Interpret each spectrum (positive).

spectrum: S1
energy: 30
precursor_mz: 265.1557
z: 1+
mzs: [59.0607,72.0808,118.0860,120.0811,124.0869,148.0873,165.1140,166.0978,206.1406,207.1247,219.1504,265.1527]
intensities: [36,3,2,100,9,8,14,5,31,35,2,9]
ion: ["C2H7N2+",null,null,"C8H10N+",null,null,null,null,null,null,null,"C14H21N2O3+ precursor"]
Call: Likely formula C14H20N2O3 ([M+H]+, ion C14H21N2O3+). Eluted at 6.2 min.
Possible structures for C14H20N2O3 [M+H]+ (probability): Phenylalanylvaline, CC(C)C(NC(=O)C(N)Cc1ccccc1)C(=O)O: 20%; CC(C)C(NC(=O)CNCc1ccccc1)C(=O)O: 15%; something else: 65%

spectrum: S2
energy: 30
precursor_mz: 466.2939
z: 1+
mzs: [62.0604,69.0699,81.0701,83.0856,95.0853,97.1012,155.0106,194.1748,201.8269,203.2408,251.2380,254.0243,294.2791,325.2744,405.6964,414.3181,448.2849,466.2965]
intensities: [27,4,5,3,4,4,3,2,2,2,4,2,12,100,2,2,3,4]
ion: ["C2H8NO+","C5H9+","C6H9+",null,"C7H11+",null,null,null,null,null,null,null,"C19H36NO+","C20H37O3+",null,null,null,"C22H45NO7P+ precursor"]
Call: Fragments are those of a lysophosphatidylethanolamine. Mass fits LPE 17:1, C22H44NO7P, as [M+H]+. The chain is known only by its carbons and double bonds. Eluted at 5.9 min.

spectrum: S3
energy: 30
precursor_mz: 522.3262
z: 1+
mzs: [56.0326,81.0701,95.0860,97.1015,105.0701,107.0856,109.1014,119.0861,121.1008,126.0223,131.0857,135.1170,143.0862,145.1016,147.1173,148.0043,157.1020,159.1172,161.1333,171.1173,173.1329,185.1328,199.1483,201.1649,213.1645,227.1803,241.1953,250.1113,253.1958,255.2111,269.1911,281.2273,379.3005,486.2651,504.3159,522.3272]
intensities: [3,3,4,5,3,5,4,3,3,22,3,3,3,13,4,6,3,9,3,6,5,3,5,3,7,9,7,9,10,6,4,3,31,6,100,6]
ion: [null,"C6H9+","C7H11+",null,"C8H9+","C8H11+","C8H13+","C9H11+",null,"C2H8NO3S+","C10H11+",null,null,"C11H13+","C11H15+",null,"C12H13+","C12H15+","C12H17+","C13H15+","C13H17+","C14H17+","C15H19+","C15H21+","C16H21+","C17H23+","C18H25+","C10H20NO4S+","C19H25+","C19H27+","C19H25O+",null,"C27H39O+",null,"C29H46NO4S+","C29H48NO5S+ precursor"]
Call: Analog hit: Taurocholic acid | CC(CCC(=O)NCCS(=O)(=O)O)C1CCC2C3C(O)CC4CC(O)CCC4(C)C3CC(O)C12C | [M+H-2H2O]+ | delta +42.0470 | +C3H6. 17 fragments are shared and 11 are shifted. Ion formula C29H48NO5S+. Treat the relationship as a lead only. Eluted at 5.7 min.

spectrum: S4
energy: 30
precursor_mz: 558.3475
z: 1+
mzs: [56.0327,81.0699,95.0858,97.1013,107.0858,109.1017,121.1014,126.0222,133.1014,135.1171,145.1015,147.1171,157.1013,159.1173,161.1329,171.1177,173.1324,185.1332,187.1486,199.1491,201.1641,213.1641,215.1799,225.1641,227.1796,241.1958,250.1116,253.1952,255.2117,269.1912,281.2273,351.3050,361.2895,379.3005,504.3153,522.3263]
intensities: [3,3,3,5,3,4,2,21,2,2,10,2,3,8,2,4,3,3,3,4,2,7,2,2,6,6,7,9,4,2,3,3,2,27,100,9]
ion: [null,"C6H9+","C7H11+",null,"C8H11+","C8H13+","C9H13+","C2H8NO3S+","C10H13+","C10H15+","C11H13+","C11H15+","C12H13+","C12H15+","C12H17+","C13H15+","C13H17+","C14H17+","C14H19+","C15H19+",null,"C16H21+","C16H23+",null,"C17H23+",null,"C10H20NO4S+","C19H25+",null,"C19H25O+",null,null,null,"C27H39O+","C29H46NO4S+","C29H48NO5S+"]
Call: Level 3: related to the [M+H]+ ion of a known compound, CC(CCCNCCS(=O)(=O)O)C1CCC2C3C(O)CC4CC(O)CCC4(C)C3CC(O)C12C, with +C3H4O (+56.0262 Da). (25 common, 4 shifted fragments) So [M+H]+ of C29H51NO7S. The scaffold is a hypothesis. Eluted at 5.6 min.

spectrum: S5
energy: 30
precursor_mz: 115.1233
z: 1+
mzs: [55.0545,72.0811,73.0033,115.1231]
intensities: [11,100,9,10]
ion: ["C4H7+","C4H10N+",null,"C6H15N2+ precursor"]
Call: The ion is C6H15N2+. Eluted at 5.9 min.

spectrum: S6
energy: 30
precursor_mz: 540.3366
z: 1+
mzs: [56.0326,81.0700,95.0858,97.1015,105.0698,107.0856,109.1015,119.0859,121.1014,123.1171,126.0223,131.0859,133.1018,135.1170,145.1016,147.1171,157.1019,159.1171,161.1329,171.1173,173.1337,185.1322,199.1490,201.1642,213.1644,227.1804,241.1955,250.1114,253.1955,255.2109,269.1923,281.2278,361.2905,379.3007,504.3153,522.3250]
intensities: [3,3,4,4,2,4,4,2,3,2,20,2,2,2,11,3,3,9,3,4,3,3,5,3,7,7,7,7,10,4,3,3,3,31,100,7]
ion: [null,"C6H9+","C7H11+",null,"C8H9+","C8H11+","C8H13+","C9H11+","C9H13+","C9H15+","C2H8NO3S+","C10H11+","C10H13+","C10H15+","C11H13+","C11H15+","C12H13+","C12H15+","C12H17+","C13H15+","C13H17+","C14H17+","C15H19+","C15H21+","C16H21+",null,"C18H25+",null,null,"C19H27+",null,null,null,"C27H39O+","C29H46NO4S+","C29H48NO5S+"]
Call: Level 3: related to the [M+H]+ ion of Tauro-Obeticholic acid, CCC1C(O)C2C3CCC(C(C)CCC(=O)NCCS(=O)(=O)O)C3(C)CCC2C2(C)CCC(O)CC12, with +C (+12.0000 Da). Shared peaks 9, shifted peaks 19. Ion C29H50NO6S+, neutral C29H49NO6S. The scaffold is a hypothesis. Eluted at 5.7 min.

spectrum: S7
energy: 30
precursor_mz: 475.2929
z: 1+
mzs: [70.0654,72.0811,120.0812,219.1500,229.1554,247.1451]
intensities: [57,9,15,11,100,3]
ion: ["C4H8N+","C4H10N+","C8H10N+","C13H19N2O+","C11H21N2O3+",null]
Call: The ion is C25H39N4O5+. Eluted at 5.8 min.

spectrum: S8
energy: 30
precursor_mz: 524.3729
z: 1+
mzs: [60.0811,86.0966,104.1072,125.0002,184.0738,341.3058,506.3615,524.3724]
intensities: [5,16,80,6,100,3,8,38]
ion: ["C3H10N+","C5H12N+","C5H14NO+","C2H6O4P+","C5H15NO4P+",null,"C26H53NO6P+","C26H55NO7P+ precursor"]
Call: [M+H]+ of LPC 18:0, C26H54NO7P (rule-based lipid annotation). Eluted at 5.5 min.

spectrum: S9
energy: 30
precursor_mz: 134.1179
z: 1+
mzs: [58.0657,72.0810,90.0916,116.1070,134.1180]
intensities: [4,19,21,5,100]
ion: ["C3H8N+","C4H10N+","C4H12NO+","C6H14NO+","C6H16NO2+ precursor"]
Call: The ion is C6H16NO2+. Likely class: Organonitrogen compounds. Eluted at 6.0 min.
Possible structures (probability): bis(2-hydroxyethyl)-dimethylazanium, C[N+](C)(CCO)CCO as [M]+: 46%; Ethyl diethanolamine, CCN(CCO)CCO as [M+H]+: 3%; something else: 51%

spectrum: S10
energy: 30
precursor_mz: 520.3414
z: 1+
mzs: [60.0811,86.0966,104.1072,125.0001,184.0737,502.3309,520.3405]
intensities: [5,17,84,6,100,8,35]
ion: ["C3H10N+","C5H12N+","C5H14NO+","C2H6O4P+","C5H15NO4P+","C26H49NO6P+","C26H51NO7P+ precursor"]
Call: Level 3: LPC 18:2 | C26H50NO7P | [M+H]+. Eluted at 5.6 min.

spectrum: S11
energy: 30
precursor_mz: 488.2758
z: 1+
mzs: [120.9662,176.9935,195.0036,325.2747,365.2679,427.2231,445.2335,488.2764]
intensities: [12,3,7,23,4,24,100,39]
ion: [null,null,"C3H9NaO6P+","C20H37O3+",null,"C20H37NaO6P+","C20H39NaO7P+","C22H44NNaO7P+ precursor"]
Call: Likely formula C22H44NO7P ([M+Na]+, ion C22H44NNaO7P+). Likely class: Glycerophospholipids. Eluted at 5.9 min.

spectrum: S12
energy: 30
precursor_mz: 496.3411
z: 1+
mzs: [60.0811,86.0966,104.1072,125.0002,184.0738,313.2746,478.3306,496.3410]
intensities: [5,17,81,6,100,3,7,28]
ion: ["C3H10N+","C5H12N+","C5H14NO+","C2H6O4P+","C5H15NO4P+",null,"C24H49NO6P+","C24H51NO7P+ precursor"]
Call: lysophosphatidylcholine; LPC 16:0; C24H50NO7P; [M+H]+. Eluted at 5.6 min.

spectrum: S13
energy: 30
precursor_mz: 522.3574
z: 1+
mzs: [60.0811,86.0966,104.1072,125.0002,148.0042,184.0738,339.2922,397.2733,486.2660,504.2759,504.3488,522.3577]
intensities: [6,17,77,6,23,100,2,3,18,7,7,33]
ion: ["C3H10N+","C5H12N+","C5H14NO+","C2H6O4P+",null,"C5H15NO4P+",null,null,null,null,null,"C26H53NO7P+ precursor"]
Call: LPC 18:1, C26H52NO7P, [M+H]+; lysophosphatidylcholine by its class-specific fragments. Eluted at 5.6 min.

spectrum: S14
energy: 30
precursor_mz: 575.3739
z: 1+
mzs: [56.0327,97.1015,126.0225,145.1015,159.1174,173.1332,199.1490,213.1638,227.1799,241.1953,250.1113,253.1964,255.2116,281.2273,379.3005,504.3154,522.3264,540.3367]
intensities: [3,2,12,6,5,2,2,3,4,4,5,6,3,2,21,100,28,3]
ion: [null,"C7H13+",null,"C11H13+","C12H15+","C13H17+","C15H19+","C16H21+","C17H23+","C18H25+",null,"C19H25+","C19H27+",null,null,"C29H46NO4S+","C29H48NO5S+","C29H50NO6S+"]
Call: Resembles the [M+NH4]+ spectrum of trihydroxycholestanoic acid (CC(CCCC(C)C1CCC2C3C(O)CC4CC(O)CCC4(C)C3CC(O)C12C)C(=O)O, m/z 468.3684); the precursor differs by +C2H5NO2S. 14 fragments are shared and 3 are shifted. So [M+NH4]+ of C29H51NO7S. Likely change: taurine added as an amide. Treat the relationship as a lead only. Eluted at 5.6 min.

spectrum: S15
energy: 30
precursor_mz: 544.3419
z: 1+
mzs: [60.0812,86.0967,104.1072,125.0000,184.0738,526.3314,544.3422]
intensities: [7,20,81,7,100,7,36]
ion: ["C3H10N+","C5H12N+","C5H14NO+","C2H6O4P+","C5H15NO4P+","C28H49NO6P+","C28H51NO7P+ precursor"]
Call: LPC 20:4, C28H50NO7P, [M+H]+; lysophosphatidylcholine by its class-specific fragments. Eluted at 5.5 min.

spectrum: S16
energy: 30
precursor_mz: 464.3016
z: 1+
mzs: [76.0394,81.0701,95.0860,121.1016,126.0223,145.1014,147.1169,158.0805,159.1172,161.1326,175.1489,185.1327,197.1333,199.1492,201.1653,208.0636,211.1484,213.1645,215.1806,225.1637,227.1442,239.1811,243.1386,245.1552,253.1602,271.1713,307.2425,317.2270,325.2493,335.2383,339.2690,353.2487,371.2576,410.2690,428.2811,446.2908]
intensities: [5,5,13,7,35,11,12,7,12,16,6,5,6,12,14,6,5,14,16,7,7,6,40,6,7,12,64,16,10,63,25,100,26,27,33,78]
ion: ["C2H6NO2+",null,"C7H11+","C9H13+",null,null,"C11H15+",null,"C12H15+","C12H17+",null,"C14H17+","C15H17+","C15H19+",null,null,"C16H19+","C16H21+",null,"C17H21+","C16H19O+",null,"C16H19O2+","C16H21O2+","C18H21O+",null,"C23H31+","C24H29+",null,"C24H31O+",null,"C24H33O2+",null,"C26H36NO3+","C26H38NO4+","C26H40NO5+"]
Call: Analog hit: a known compound | CC(CCC(=O)OCCN)C1CCC2C3C(O)CC4CC(O)CCC4(C)C3CC(=O)C12C | [M+H]+ | delta +13.9793 | +O -H2. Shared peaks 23, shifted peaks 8. Formula C26H41NO6, [M+H]+. The link is tentative. Eluted at 5.7 min.

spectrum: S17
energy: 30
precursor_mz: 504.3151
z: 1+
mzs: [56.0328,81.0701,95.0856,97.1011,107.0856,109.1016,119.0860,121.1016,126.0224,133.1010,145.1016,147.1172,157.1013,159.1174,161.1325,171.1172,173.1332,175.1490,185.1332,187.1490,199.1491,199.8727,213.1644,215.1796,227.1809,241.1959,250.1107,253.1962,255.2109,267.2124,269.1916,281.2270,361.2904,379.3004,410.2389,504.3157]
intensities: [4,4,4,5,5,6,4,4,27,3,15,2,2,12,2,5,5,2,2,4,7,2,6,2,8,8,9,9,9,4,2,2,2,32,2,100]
ion: [null,"C6H9+","C7H11+","C7H13+","C8H11+","C8H13+","C9H11+","C9H13+","C2H8NO3S+","C10H13+","C11H13+","C11H15+","C12H13+","C12H15+","C12H17+","C13H15+","C13H17+","C13H19+","C14H17+","C14H19+","C15H19+",null,"C16H21+","C16H23+","C17H23+","C18H25+","C10H20NO4S+","C19H25+","C19H27+","C20H27+","C19H25O+","C21H29+","C27H37+","C27H39O+",null,"C29H46NO4S+ precursor"]
Call: Level 4: C29H46NO4S+. Co-elutes with S14, which gives this ion as a fragment: possibly formed in the source. Eluted at 5.7 min.

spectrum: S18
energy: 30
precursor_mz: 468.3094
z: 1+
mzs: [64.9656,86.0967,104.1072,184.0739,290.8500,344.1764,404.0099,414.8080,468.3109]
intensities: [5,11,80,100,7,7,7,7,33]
ion: [null,"C5H12N+","C5H14NO+","C5H15NO4P+",null,null,null,null,"C22H47NO7P+ precursor"]
Call: lysophosphatidylcholine; LPC 14:0; C22H46NO7P; [M+H]+. Eluted at 5.7 min.

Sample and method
Source: Homo sapiens
Mass spectrometer: Thermo Q Exactive Plus Orbitrap
This injection: method: HILIC, positive mode; material: jejunum lumen supernatant; time: time point 19; factor: Time point 19
Dataset: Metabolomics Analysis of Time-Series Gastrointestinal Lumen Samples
